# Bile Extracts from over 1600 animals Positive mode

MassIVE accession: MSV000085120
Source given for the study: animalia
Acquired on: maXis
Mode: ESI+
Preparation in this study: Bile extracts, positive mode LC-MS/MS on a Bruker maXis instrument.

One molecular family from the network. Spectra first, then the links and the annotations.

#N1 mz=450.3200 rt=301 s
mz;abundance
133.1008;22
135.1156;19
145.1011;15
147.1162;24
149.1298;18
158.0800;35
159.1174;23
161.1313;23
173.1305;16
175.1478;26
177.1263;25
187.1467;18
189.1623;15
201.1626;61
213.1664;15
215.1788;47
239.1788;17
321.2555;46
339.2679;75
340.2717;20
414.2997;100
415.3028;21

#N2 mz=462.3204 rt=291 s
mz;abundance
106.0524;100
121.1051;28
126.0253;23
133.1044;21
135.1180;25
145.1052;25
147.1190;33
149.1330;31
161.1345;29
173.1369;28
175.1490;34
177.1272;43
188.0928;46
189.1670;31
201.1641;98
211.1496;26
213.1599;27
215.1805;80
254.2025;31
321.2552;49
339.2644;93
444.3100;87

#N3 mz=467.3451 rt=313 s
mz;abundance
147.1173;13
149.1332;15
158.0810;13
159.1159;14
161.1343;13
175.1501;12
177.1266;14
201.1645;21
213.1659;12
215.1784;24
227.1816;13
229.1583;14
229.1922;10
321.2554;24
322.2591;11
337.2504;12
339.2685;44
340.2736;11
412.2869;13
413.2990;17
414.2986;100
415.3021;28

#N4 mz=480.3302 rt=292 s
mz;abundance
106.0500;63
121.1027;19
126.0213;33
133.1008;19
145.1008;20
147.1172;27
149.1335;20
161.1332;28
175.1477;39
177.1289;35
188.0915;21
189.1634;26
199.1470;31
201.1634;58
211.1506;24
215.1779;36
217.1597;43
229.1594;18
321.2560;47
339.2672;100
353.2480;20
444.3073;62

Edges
N4 - N1: 30.0102 (+CH2O)
N3 - N1: 17.0251 (+H3N)
N4 - N2: 18.0098 (+H2O)

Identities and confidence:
N1: Tentative: Glycoursodeoxycholic acid (C26H43NO5, [M+H]+), CC(CCC(=O)NCC(=O)O)C1CCC2C3C(O)CC4CC(O)CCC4(C)C3CCC12C, or a close isomer. The spectrum does not separate it from glycodeoxycholic acid (CC(CCC(=O)NCC(=O)O)C1CCC2C3CCC4CC(O)CCC4(C)C3CC(O)C12C). Compound class: Lipids and lipid-like molecules > Steroids and steroid derivatives.
N4: Neutral losses: H4O2 (two waters) to 444.3073. [M+H]+ of C27H45NO6. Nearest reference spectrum Ser-CDCA, CC(CCC(=O)NC(CO)C(=O)O)C1CCC2C3C(O)CC4CC(O)CCC4(C)C3CCC12C; the fit is partial, so an isomer is as likely. Alternative with the same formula: Ser-HDCA (CC(CCC(=O)NC(CO)C(=O)O)C1CCC2C3CC(O)C4CC(O)CCC4(C)C3CCC12C).
N3: Peaks explained: 414.2986 C26H40NO3+, 339.2685 C24H35O+, 215.1784 C16H23+, 201.1645 C15H21+. Glycoursodeoxycholic acid, CC(CCC(=O)NCC(=O)O)C1CCC2C3C(O)CC4CC(O)CCC4(C)C3CCC12C or a close isomer (C26H43NO5, [M+NH4]+). Likely class: Steroids and steroid derivatives.
N2: [M+H-H2O]+, C27H45NO6, CC(CCC(=O)NC(CO)C(=O)O)C1CCC2C3C(O)CC4CC(O)CCC4(C)C3CCC12C, Ser-CDCA [level 2]
